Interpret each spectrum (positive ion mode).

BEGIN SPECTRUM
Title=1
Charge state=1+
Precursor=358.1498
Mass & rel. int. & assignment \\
114.091 & 56 &  \\
231.102 & 24 & C14H15O3+ \\
259.097 & 38 & C15H15O4+ (loss of CH9NO4) \\
277.108 & 52 & C15H17O5+ (loss of CH7NO3) \\
287.092 & 25 & C16H15O5+ (loss of H9NO3) \\
295.082 & 22 & C14H15O7+ (loss of C2H9NO) \\
295.119 & 33 &  \\
305.103 & 66 & C16H17O6+ (loss of 2 H2O + NH3) \\
305.139 & 26 &  \\
322.093 & 22 &  \\
323.077 & 39 &  \\
323.114 & 100 & C16H19O7+ (loss of H2O + NH3) \\
340.101 & 24 &  \\
341.126 & 60 &  \\
END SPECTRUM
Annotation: The ion is C16H24NO8+. Eluted at 2.6 min.

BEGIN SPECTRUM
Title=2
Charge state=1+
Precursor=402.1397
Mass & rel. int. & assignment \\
114.091 & 43 &  \\
275.092 & 28 & C15H15O5+ \\
303.087 & 44 & C16H15O6+ (loss of CH9NO4) \\
303.123 & 34 &  \\
321.097 & 62 & C16H17O7+ (loss of CH7NO3) \\
321.134 & 23 &  \\
331.081 & 24 & C17H15O7+ (loss of H9NO3) \\
331.118 & 33 &  \\
339.108 & 39 & C16H19O8+ (loss of CH5NO2) \\
349.092 & 68 & C17H17O8+ (loss of 2 H2O + NH3) \\
349.129 & 52 &  \\
367.103 & 100 & C17H19O9+ (loss of H2O + NH3) \\
367.141 & 36 &  \\
385.110 & 37 &  \\
END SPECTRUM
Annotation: The ion is C17H24NO10+. Eluted at 2.7 min.

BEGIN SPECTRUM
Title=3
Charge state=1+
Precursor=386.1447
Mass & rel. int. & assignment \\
130.159 & 23 &  \\
259.097 & 28 & C15H15O4+ \\
287.092 & 32 & C16H15O5+ (loss of CH9NO4) \\
287.128 & 37 &  \\
305.103 & 54 & C16H17O6+ (loss of CH7NO3) \\
305.139 & 24 &  \\
315.086 & 24 & C17H15O6+ (loss of H9NO3) \\
315.123 & 33 &  \\
323.114 & 35 &  \\
333.097 & 63 & C17H17O7+ (loss of 2 H2O + NH3) \\
333.134 & 53 &  \\
351.108 & 100 & C17H19O8+ (loss of H2O + NH3) \\
351.145 & 44 &  \\
369.120 & 56 &  \\
END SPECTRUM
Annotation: C17H24NO9+; most likely C17H20O9 as [M+NH4]+. No structure assigned. Eluted at 2.9 min.

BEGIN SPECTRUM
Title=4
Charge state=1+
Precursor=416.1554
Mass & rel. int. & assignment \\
114.091 & 51 &  \\
271.097 & 33 & C16H15O4+ \\
289.107 & 40 & C16H17O5+ \\
299.092 & 38 & C17H15O5+ \\
317.102 & 61 & C17H17O6+ (loss of CH9NO4) \\
335.076 & 35 & C16H15O8+ (loss of C2H11NO2) \\
335.113 & 77 & C17H19O7+ (loss of CH7NO3) \\
345.097 & 42 & C18H17O7+ (loss of H9NO3) \\
345.134 & 41 &  \\
353.123 & 36 & C17H21O8+ (loss of CH5NO2) \\
363.108 & 94 & C18H19O8+ (loss of 2 H2O + NH3) \\
381.080 & 37 &  \\
381.119 & 100 & C18H21O9+ (loss of H2O + NH3) \\
399.131 & 43 &  \\
END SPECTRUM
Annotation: The ion is C18H26NO10+. Eluted at 2.6 min.

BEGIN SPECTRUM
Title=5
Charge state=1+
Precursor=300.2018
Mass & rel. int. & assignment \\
87.044 & 2 &  \\
89.060 & 100 & C4H9O2+ \\
107.070 & 3 &  \\
114.092 & 5 &  \\
133.086 & 64 & C6H13O3+ \\
177.112 & 17 &  \\
195.123 & 4 &  \\
239.149 & 4 &  \\
283.176 & 50 & C12H27O7+ (loss of NH3) \\
END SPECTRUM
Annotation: Hexaethylene glycol, OCCOCCOCCOCCOCCOCCO; C12H26O7, [M+NH4]+. No standard was run. Class: Organooxygen compounds. Eluted at 2.7 min.
Chance of each structure for C12H26O7 [M+NH4]+: Hexaethylene glycol, OCCOCCOCCOCCOCCOCCO (0.95); other (0.05)

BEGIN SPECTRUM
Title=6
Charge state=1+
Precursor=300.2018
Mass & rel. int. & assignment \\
87.044 & 2 &  \\
89.060 & 100 & C4H9O2+ \\
107.070 & 2 &  \\
133.086 & 60 & C6H13O3+ \\
177.112 & 17 &  \\
195.123 & 4 &  \\
239.149 & 4 & C10H23O6+ (loss of C2H7NO) \\
283.175 & 49 & C12H27O7+ (loss of NH3) \\
END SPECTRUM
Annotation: Hexaethylene glycol, OCCOCCOCCOCCOCCOCCO; C12H26O7, [M+NH4]+. No standard was run. Class: Organooxygen compounds. Eluted at 2.9 min.
Chance of each structure for C12H26O7 [M+NH4]+: Hexaethylene glycol, OCCOCCOCCOCCOCCOCCO (0.95); other (0.05)

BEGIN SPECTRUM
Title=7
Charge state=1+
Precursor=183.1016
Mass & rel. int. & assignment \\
93.070 & 29 & C7H9+ (loss of C3H6O3) \\
95.049 & 57 & C6H7O+ (loss of C4H8O2) \\
95.086 & 44 & C7H11+ (loss of C3H4O3) \\
97.065 & 28 & C6H9O+ (loss of C4H6O2) \\
99.044 & 85 & C5H7O2+ (loss of C5H8O) \\
109.065 & 25 & C7H9O+ (loss of C3H6O2) \\
119.086 & 30 & C9H11+ (loss of CH2O2 + H2O) \\
123.080 & 98 & C8H11O+ (loss of C2H4O2) \\
125.060 & 52 & C7H9O2+ (loss of C3H6O) \\
137.096 & 48 & C9H13O+ (loss of CH2O2) \\
147.081 & 33 & C10H11O+ (loss of 2 H2O) \\
155.107 & 25 & C9H15O2+ (loss of CO) \\
165.091 & 100 & C10H13O2+ (loss of H2O) \\
183.101 & 56 & C10H15O3+ precursor \\
END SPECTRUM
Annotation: The ion is C10H15O3+. Eluted at 2.8 min.

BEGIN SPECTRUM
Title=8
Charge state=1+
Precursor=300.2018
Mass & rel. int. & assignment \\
87.044 & 3 &  \\
89.060 & 100 & C4H9O2+ \\
107.070 & 3 &  \\
114.091 & 5 &  \\
133.086 & 60 & C6H13O3+ \\
151.097 & 2 &  \\
177.112 & 18 &  \\
195.123 & 4 & C8H19O5+ \\
239.149 & 4 &  \\
265.108 & 2 &  \\
282.098 & 3 &  \\
283.176 & 50 & C12H27O7+ (loss of NH3) \\
END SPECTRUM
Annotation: Hexaethylene glycol, OCCOCCOCCOCCOCCOCCO; C12H26O7, [M+NH4]+. No standard was run. Class: Organooxygen compounds. Eluted at 2.6 min.
Chance of each structure for C12H26O7 [M+NH4]+: Hexaethylene glycol, OCCOCCOCCOCCOCCOCCO (0.95); other (0.05)

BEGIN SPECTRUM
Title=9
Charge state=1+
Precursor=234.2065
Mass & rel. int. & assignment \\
81.070 & 2 &  \\
95.049 & 2 &  \\
98.097 & 21 & C6H12N+ \\
114.091 & 5 & C6H12NO+ \\
116.107 & 9 & C6H14NO+ \\
139.075 & 2 &  \\
153.091 & 3 &  \\
156.139 & 31 & C9H18NO+ (loss of C3H10O2) \\
174.149 & 100 & C9H20NO2+ (loss of C3H8O) \\
181.086 & 3 &  \\
188.107 & 2 &  \\
199.097 & 5 &  \\
216.101 & 4 &  \\
234.206 & 79 & C12H28NO3+ precursor \\
END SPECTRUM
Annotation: C12H28NO3+; most likely C12H27NO3 as [M+H]+. No structure assigned. Class: Organooxygen compounds. Eluted at 2.7 min.

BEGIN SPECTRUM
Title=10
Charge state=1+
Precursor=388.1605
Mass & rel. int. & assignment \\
243.101 & 28 & C15H15O3+ \\
261.112 & 33 & C15H17O4+ \\
289.107 & 60 & C16H17O5+ (loss of CH9NO4) \\
307.081 & 50 & C15H15O7+ (loss of C2H11NO2) \\
307.118 & 50 & C16H19O6+ (loss of CH7NO3) \\
317.103 & 43 & C17H17O6+ (loss of H9NO3) \\
325.093 & 40 & C15H17O8+ (loss of C2H9NO) \\
325.129 & 38 & C16H21O7+ (loss of CH5NO2) \\
335.076 & 41 &  \\
335.113 & 100 & C17H19O7+ (loss of 2 H2O + NH3) \\
353.087 & 68 &  \\
353.124 & 93 & C17H21O8+ (loss of H2O + NH3) \\
371.093 & 37 &  \\
371.137 & 29 &  \\
END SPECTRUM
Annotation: The ion is C17H26NO9+. Eluted at 2.7 min.

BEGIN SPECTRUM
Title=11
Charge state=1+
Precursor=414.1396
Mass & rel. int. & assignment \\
114.091 & 83 &  \\
287.092 & 26 & C16H15O5+ \\
315.087 & 36 & C17H15O6+ (loss of CH9NO4) \\
315.123 & 37 &  \\
333.098 & 62 & C17H17O7+ (loss of CH7NO3) \\
333.135 & 34 &  \\
343.118 & 27 &  \\
351.110 & 46 &  \\
361.092 & 66 & C18H17O8+ (loss of 2 H2O + NH3) \\
361.129 & 47 &  \\
379.104 & 100 & C18H19O9+ (loss of H2O + NH3) \\
379.141 & 45 &  \\
396.128 & 30 & C18H22NO9+ (loss of H2O) \\
397.109 & 59 &  \\
END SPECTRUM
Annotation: The ion is C18H24NO10+. Eluted at 2.6 min.

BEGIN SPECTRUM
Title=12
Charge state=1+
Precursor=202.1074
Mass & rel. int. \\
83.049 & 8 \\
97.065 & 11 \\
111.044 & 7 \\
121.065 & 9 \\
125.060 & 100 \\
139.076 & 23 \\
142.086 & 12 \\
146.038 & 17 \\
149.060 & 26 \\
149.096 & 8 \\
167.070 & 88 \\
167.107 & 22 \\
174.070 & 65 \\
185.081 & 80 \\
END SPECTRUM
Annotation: Not annotated. Eluted at 2.7 min.

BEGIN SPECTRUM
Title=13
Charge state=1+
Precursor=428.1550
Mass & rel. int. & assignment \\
114.091 & 42 &  \\
130.159 & 24 &  \\
283.097 & 23 & C17H15O4+ \\
301.108 & 33 & C17H17O5+ \\
329.103 & 46 & C18H17O6+ (loss of CH9NO4) \\
329.139 & 27 &  \\
347.114 & 66 & C18H19O7+ (loss of CH7NO3) \\
357.136 & 27 &  \\
365.126 & 46 &  \\
375.108 & 77 & C19H19O8+ (loss of 2 H2O + NH3) \\
375.153 & 26 & C16H25NO9+• \\
393.080 & 21 &  \\
393.119 & 100 & C19H21O9+ (loss of H2O + NH3) \\
411.131 & 78 &  \\
END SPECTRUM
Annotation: The ion is C19H26NO10+. Eluted at 2.7 min.

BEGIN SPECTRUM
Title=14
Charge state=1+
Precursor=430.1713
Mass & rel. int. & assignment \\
130.159 & 39 &  \\
285.112 & 33 & C17H17O4+ \\
313.107 & 33 & C18H17O5+ \\
331.081 & 33 & C17H15O7+ (loss of C2H13NO3) \\
331.118 & 53 & C18H19O6+ (loss of CH9NO4) \\
349.092 & 48 & C17H17O8+ (loss of C2H11NO2) \\
349.129 & 68 & C18H21O7+ (loss of CH7NO3) \\
359.113 & 47 & C19H19O7+ (loss of H9NO3) \\
367.100 & 36 &  \\
367.144 & 27 &  \\
377.086 & 54 &  \\
377.124 & 92 & C19H21O8+ (loss of 2 H2O + NH3) \\
395.097 & 68 &  \\
395.135 & 100 & C19H23O9+ (loss of H2O + NH3) \\
END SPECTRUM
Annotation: The ion is C19H28NO10+. Eluted at 2.9 min.

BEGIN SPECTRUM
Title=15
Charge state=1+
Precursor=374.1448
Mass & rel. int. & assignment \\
114.091 & 37 &  \\
229.086 & 20 & C14H13O3+ \\
247.096 & 31 & C14H15O4+ \\
275.092 & 48 & C15H15O5+ (loss of CH9NO4) \\
275.128 & 21 &  \\
293.102 & 63 & C15H17O6+ (loss of CH7NO3) \\
303.086 & 29 & C16H15O6+ (loss of H9NO3) \\
303.124 & 20 &  \\
311.113 & 45 & C15H19O7+ (loss of CH5NO2) \\
321.097 & 84 & C16H17O7+ (loss of 2 H2O + NH3) \\
321.134 & 35 &  \\
339.071 & 21 &  \\
339.108 & 100 & C16H19O8+ (loss of H2O + NH3) \\
357.116 & 35 &  \\
END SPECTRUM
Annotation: The ion is C16H24NO9+. Eluted at 2.7 min.

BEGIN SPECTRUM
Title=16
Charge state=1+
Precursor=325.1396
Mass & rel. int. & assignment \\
124.076 & 14 & C7H10NO+ \\
201.091 & 10 & C13H13O2+ \\
218.117 & 14 & C13H16NO2+ \\
261.121 & 12 &  \\
262.107 & 22 & C14H16NO4+ (loss of CH5NO2) \\
279.135 & 23 & C14H19N2O4+ (loss of CH2O2) \\
280.115 & 14 &  \\
289.116 & 16 &  \\
290.103 & 18 & C15H16NO5+ (loss of H2O + NH3) \\
293.115 & 12 &  \\
307.129 & 68 & C15H19N2O5+ (loss of H2O) \\
307.166 & 10 &  \\
308.112 & 40 & C15H18NO6+ (loss of NH3) \\
325.140 & 100 & C15H21N2O6+ precursor \\
END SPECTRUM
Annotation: The ion is C15H21N2O6+. Eluted at 2.8 min.

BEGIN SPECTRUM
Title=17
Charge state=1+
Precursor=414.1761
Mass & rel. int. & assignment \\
114.091 & 100 &  \\
287.092 & 27 & C16H15O5+ \\
315.087 & 37 & C17H15O6+ (loss of C2H13NO3) \\
315.123 & 42 & C18H19O5+ (loss of CH9NO4) \\
333.098 & 55 & C17H17O7+ (loss of C2H11NO2) \\
333.134 & 39 & C18H21O6+ (loss of CH7NO3) \\
343.087 & 22 &  \\
343.117 & 25 & C19H19O6+ (loss of H9NO3) \\
351.110 & 39 &  \\
361.092 & 57 &  \\
361.129 & 55 & C19H21O7+ (loss of 2 H2O + NH3) \\
379.104 & 95 &  \\
379.141 & 50 &  \\
397.111 & 62 &  \\
END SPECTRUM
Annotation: The ion is C19H28NO9+. Eluted at 2.7 min.

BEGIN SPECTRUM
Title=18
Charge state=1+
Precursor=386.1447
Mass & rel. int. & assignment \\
114.091 & 36 &  \\
243.103 & 21 & C15H15O3+ \\
259.097 & 28 & C15H15O4+ \\
277.107 & 21 & C15H17O5+ \\
287.092 & 37 & C16H15O5+ (loss of CH9NO4) \\
287.128 & 25 &  \\
305.103 & 54 & C16H17O6+ (loss of CH7NO3) \\
315.123 & 26 &  \\
323.114 & 35 &  \\
333.098 & 57 & C17H17O7+ (loss of 2 H2O + NH3) \\
333.134 & 34 &  \\
351.109 & 100 & C17H19O8+ (loss of H2O + NH3) \\
351.145 & 30 &  \\
369.118 & 53 & C17H21O9+ (loss of NH3) \\
END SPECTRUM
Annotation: The ion is C17H24NO9+. Eluted at 2.7 min.

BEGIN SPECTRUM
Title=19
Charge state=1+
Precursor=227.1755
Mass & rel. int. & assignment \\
83.086 & 4 & C6H11+ \\
85.065 & 3 &  \\
100.112 & 100 & C6H14N+ \\
107.086 & 2 &  \\
109.065 & 5 & C7H9O+ \\
114.091 & 3 &  \\
149.096 & 3 &  \\
151.076 & 3 &  \\
209.165 & 31 & C12H21N2O+ (loss of H2O) \\
227.176 & 50 & C12H23N2O2+ precursor \\
END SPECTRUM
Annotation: The ion is C12H23N2O2+. Eluted at 2.8 min.

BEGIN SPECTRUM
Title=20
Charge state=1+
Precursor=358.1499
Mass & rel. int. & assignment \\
189.091 & 22 & C12H13O2+ \\
231.101 & 25 & C14H15O3+ \\
259.097 & 37 & C15H15O4+ (loss of CH9NO4) \\
277.108 & 46 & C15H17O5+ (loss of CH7NO3) \\
287.091 & 23 & C16H15O5+ (loss of H9NO3) \\
295.120 & 30 &  \\
305.102 & 56 & C16H17O6+ (loss of 2 H2O + NH3) \\
305.139 & 23 &  \\
322.092 & 24 &  \\
323.076 & 30 &  \\
323.114 & 100 & C16H19O7+ (loss of H2O + NH3) \\
323.150 & 22 &  \\
340.102 & 23 &  \\
341.125 & 62 &  \\
END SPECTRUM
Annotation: The ion is C16H24NO8+. Eluted at 2.7 min.

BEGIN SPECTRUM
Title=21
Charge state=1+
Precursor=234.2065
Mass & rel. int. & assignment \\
95.049 & 2 &  \\
98.097 & 23 & C6H12N+ \\
114.091 & 4 &  \\
116.107 & 8 & C6H14NO+ \\
138.128 & 2 &  \\
139.075 & 3 &  \\
153.091 & 4 &  \\
156.138 & 29 & C9H18NO+ (loss of C3H10O2) \\
174.149 & 100 & C9H20NO2+ (loss of C3H8O) \\
181.086 & 8 &  \\
199.096 & 7 &  \\
216.102 & 5 &  \\
234.206 & 76 & C12H28NO3+ precursor \\
END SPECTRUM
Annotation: C12H28NO3+; most likely C12H27NO3 as [M+H]+. No structure assigned. Class: Organooxygen compounds. Eluted at 2.9 min.

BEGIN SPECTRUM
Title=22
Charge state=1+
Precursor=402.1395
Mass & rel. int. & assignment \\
275.092 & 34 & C15H15O5+ \\
285.112 & 31 &  \\
293.102 & 26 & C15H17O6+ \\
303.086 & 40 & C16H15O6+ (loss of CH9NO4) \\
303.123 & 47 &  \\
321.097 & 75 & C16H17O7+ (loss of CH7NO3) \\
321.134 & 46 &  \\
331.118 & 42 &  \\
339.108 & 47 & C16H19O8+ (loss of CH5NO2) \\
349.091 & 72 & C17H17O8+ (loss of 2 H2O + NH3) \\
349.129 & 74 &  \\
367.103 & 100 & C17H19O9+ (loss of H2O + NH3) \\
367.139 & 65 &  \\
385.109 & 52 &  \\
END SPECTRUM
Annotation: C17H24NO10+; most likely C17H20O10 as [M+NH4]+. No structure assigned. Eluted at 2.8 min.

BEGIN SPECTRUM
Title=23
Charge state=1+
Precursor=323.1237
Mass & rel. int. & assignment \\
114.091 & 11 & C6H12NO+ \\
166.087 & 16 & C9H12NO2+ \\
259.106 & 13 & C11H17NO6+• \\
260.092 & 9 & C14H14NO4+ (loss of CH5NO2) \\
261.124 & 11 & C14H17N2O3+ (loss of CH2O3) \\
263.104 & 25 & C13H15N2O4+ (loss of C2H4O2) \\
277.118 & 20 & C14H17N2O4+ (loss of CH2O2) \\
287.104 & 11 &  \\
287.136 & 9 &  \\
305.113 & 65 & C15H17N2O5+ (loss of H2O) \\
305.149 & 28 &  \\
306.099 & 12 &  \\
306.138 & 11 &  \\
323.123 & 100 & C15H19N2O6+ precursor \\
END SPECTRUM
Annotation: The ion is C15H19N2O6+. Eluted at 2.7 min.

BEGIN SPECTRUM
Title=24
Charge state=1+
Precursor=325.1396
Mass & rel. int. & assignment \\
114.091 & 20 & C6H12NO+ \\
124.076 & 15 & C7H10NO+ \\
140.071 & 31 & C7H10NO2+ \\
173.096 & 12 & C12H13O+ \\
261.121 & 16 &  \\
262.108 & 17 & C14H16NO4+ (loss of CH5NO2) \\
279.134 & 18 & C14H19N2O4+ (loss of CH2O2) \\
280.117 & 16 &  \\
289.117 & 21 &  \\
290.103 & 16 & C15H16NO5+ (loss of H2O + NH3) \\
307.129 & 76 & C15H19N2O5+ (loss of H2O) \\
307.166 & 17 &  \\
308.111 & 30 &  \\
325.140 & 100 & C15H21N2O6+ precursor \\
END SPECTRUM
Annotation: The ion is C15H21N2O6+. Eluted at 2.7 min.

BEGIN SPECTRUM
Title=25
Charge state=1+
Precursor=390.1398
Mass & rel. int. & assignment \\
114.091 & 45 &  \\
263.092 & 39 & C14H15O5+ \\
281.102 & 26 & C14H17O6+ \\
291.087 & 51 & C15H15O6+ (loss of CH9NO4) \\
291.123 & 31 &  \\
309.097 & 80 & C15H17O7+ (loss of CH7NO3) \\
319.082 & 38 & C16H15O7+ (loss of H9NO3) \\
319.118 & 37 &  \\
327.108 & 42 & C15H19O8+ (loss of CH5NO2) \\
337.092 & 76 & C16H17O8+ (loss of 2 H2O + NH3) \\
337.129 & 45 &  \\
355.102 & 100 & C16H19O9+ (loss of H2O + NH3) \\
355.139 & 37 &  \\
373.108 & 28 &  \\
END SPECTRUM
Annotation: The ion is C16H24NO10+. Eluted at 2.6 min.

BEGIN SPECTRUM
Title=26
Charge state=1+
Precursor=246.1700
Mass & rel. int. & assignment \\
85.029 & 100 & C4H5O2+ \\
109.065 & 24 & C7H9O+ \\
125.060 & 26 & C7H9O2+ \\
128.071 & 34 &  \\
151.076 & 28 & C9H11O2+ (loss of C3H13NO2) \\
154.086 & 29 &  \\
165.091 & 53 & C10H13O2+ (loss of C2H11NO2) \\
183.102 & 83 & C10H15O3+ (loss of C2H9NO) \\
193.086 & 45 &  \\
211.097 & 78 &  \\
211.132 & 24 & C12H19O3+ (loss of H2O + NH3) \\
228.065 & 41 &  \\
229.107 & 27 &  \\
246.169 & 33 & C12H24NO4+ precursor \\
END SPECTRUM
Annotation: The ion is C12H24NO4+. Eluted at 2.9 min.

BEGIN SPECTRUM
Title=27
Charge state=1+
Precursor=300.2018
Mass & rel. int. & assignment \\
87.044 & 3 &  \\
89.060 & 100 & C4H9O2+ \\
107.071 & 2 &  \\
133.086 & 61 & C6H13O3+ \\
177.112 & 18 &  \\
195.123 & 4 &  \\
239.149 & 4 & C10H23O6+ (loss of C2H7NO) \\
265.108 & 2 &  \\
283.175 & 51 & C12H27O7+ (loss of NH3) \\
END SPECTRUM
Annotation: Hexaethylene glycol, OCCOCCOCCOCCOCCOCCO; C12H26O7, [M+NH4]+. No standard was run. Class: Organooxygen compounds. Eluted at 2.8 min.
Chance of each structure for C12H26O7 [M+NH4]+: Hexaethylene glycol, OCCOCCOCCOCCOCCOCCO (0.95); other (0.05)

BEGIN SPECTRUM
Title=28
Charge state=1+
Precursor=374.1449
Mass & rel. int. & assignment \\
114.091 & 29 &  \\
229.087 & 24 & C14H13O3+ \\
247.097 & 27 & C14H15O4+ \\
275.092 & 45 & C15H15O5+ (loss of CH9NO4) \\
275.128 & 22 &  \\
293.102 & 62 & C15H17O6+ (loss of CH7NO3) \\
303.087 & 29 & C16H15O6+ (loss of H9NO3) \\
303.123 & 25 &  \\
311.113 & 38 & C15H19O7+ (loss of CH5NO2) \\
321.097 & 74 & C16H17O7+ (loss of 2 H2O + NH3) \\
321.134 & 34 &  \\
339.071 & 29 &  \\
339.108 & 100 & C16H19O8+ (loss of H2O + NH3) \\
357.119 & 42 & C16H21O9+ (loss of NH3) \\
END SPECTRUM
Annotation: The ion is C16H24NO9+. Eluted at 2.6 min.

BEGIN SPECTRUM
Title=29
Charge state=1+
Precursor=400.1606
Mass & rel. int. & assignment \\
114.091 & 47 &  \\
273.112 & 30 & C16H17O4+ \\
301.108 & 38 & C17H17O5+ (loss of CH9NO4) \\
319.082 & 31 & C16H15O7+ (loss of C2H11NO2) \\
319.119 & 49 & C17H19O6+ (loss of CH7NO3) \\
329.102 & 25 & C18H17O6+ (loss of H9NO3) \\
337.092 & 25 & C16H17O8+ (loss of C2H9NO) \\
337.131 & 30 &  \\
347.076 & 27 &  \\
347.113 & 64 & C18H19O7+ (loss of 2 H2O + NH3) \\
365.087 & 41 &  \\
365.124 & 100 & C18H21O8+ (loss of H2O + NH3) \\
383.098 & 24 &  \\
383.140 & 53 &  \\
END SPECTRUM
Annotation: The ion is C18H26NO9+. Eluted at 2.7 min.

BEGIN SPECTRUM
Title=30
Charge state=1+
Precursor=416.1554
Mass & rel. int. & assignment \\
271.097 & 23 & C16H15O4+ \\
289.108 & 27 & C16H17O5+ \\
317.103 & 52 & C17H17O6+ (loss of CH9NO4) \\
317.139 & 23 &  \\
335.076 & 22 & C16H15O8+ (loss of C2H11NO2) \\
335.113 & 61 & C17H19O7+ (loss of CH7NO3) \\
345.097 & 32 & C18H17O7+ (loss of H9NO3) \\
345.134 & 20 &  \\
353.124 & 34 & C17H21O8+ (loss of CH5NO2) \\
363.108 & 80 & C18H19O8+ (loss of 2 H2O + NH3) \\
363.145 & 28 &  \\
381.080 & 26 &  \\
381.119 & 100 & C18H21O9+ (loss of H2O + NH3) \\
399.130 & 35 & C18H23O10+ (loss of NH3) \\
END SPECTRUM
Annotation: The ion is C18H26NO10+. Eluted at 2.7 min.

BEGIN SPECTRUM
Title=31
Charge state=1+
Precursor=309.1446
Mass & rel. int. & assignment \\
124.076 & 9 & C7H10NO+ \\
203.106 & 6 &  \\
246.112 & 7 & C14H16NO3+ (loss of CH5NO2) \\
247.145 & 5 & C14H19N2O2+ (loss of CH2O3) \\
263.103 & 5 & C13H15N2O4+ (loss of C2H6O) \\
263.139 & 15 & C14H19N2O3+ (loss of CH2O2) \\
264.122 & 6 & C14H18NO4+ (loss of CH3NO) \\
265.155 & 6 & C14H21N2O3+ (loss of CO2) \\
273.122 & 9 &  \\
274.107 & 7 &  \\
291.098 & 12 &  \\
291.134 & 47 & C15H19N2O4+ (loss of H2O) \\
292.119 & 12 &  \\
309.145 & 100 & C15H21N2O5+ precursor \\
END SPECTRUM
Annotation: The ion is C15H21N2O5+. Eluted at 2.8 min.

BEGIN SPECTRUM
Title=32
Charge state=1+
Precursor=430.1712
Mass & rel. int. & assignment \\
114.092 & 97 &  \\
303.124 & 38 &  \\
313.108 & 49 & C18H17O5+ \\
331.081 & 59 & C17H15O7+ (loss of C2H13NO3) \\
331.118 & 82 & C18H19O6+ (loss of CH9NO4) \\
349.092 & 80 & C17H17O8+ (loss of C2H11NO2) \\
349.130 & 65 & C18H21O7+ (loss of CH7NO3) \\
359.113 & 59 & C19H19O7+ (loss of H9NO3) \\
367.103 & 63 & C17H19O9+ (loss of C2H9NO) \\
377.086 & 80 &  \\
377.124 & 100 & C19H21O8+ (loss of 2 H2O + NH3) \\
395.089 & 100 &  \\
395.142 & 99 &  \\
413.101 & 54 &  \\
END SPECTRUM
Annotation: The ion is C19H28NO10+. Eluted at 2.6 min.

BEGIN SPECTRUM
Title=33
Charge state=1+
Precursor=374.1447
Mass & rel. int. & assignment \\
130.159 & 31 &  \\
247.097 & 33 & C14H15O4+ \\
275.092 & 44 & C15H15O5+ (loss of CH9NO4) \\
275.128 & 26 &  \\
293.102 & 67 & C15H17O6+ (loss of CH7NO3) \\
303.087 & 35 & C16H15O6+ (loss of H9NO3) \\
303.123 & 28 &  \\
311.113 & 37 & C15H19O7+ (loss of CH5NO2) \\
321.097 & 75 & C16H17O7+ (loss of 2 H2O + NH3) \\
321.134 & 42 &  \\
339.071 & 22 &  \\
339.108 & 100 & C16H19O8+ (loss of H2O + NH3) \\
339.145 & 29 &  \\
357.118 & 42 & C16H21O9+ (loss of NH3) \\
END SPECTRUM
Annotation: The ion is C16H24NO9+. Eluted at 2.8 min.

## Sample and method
Source given for the study: environmental samples
Acquired on: Q Exactive
Study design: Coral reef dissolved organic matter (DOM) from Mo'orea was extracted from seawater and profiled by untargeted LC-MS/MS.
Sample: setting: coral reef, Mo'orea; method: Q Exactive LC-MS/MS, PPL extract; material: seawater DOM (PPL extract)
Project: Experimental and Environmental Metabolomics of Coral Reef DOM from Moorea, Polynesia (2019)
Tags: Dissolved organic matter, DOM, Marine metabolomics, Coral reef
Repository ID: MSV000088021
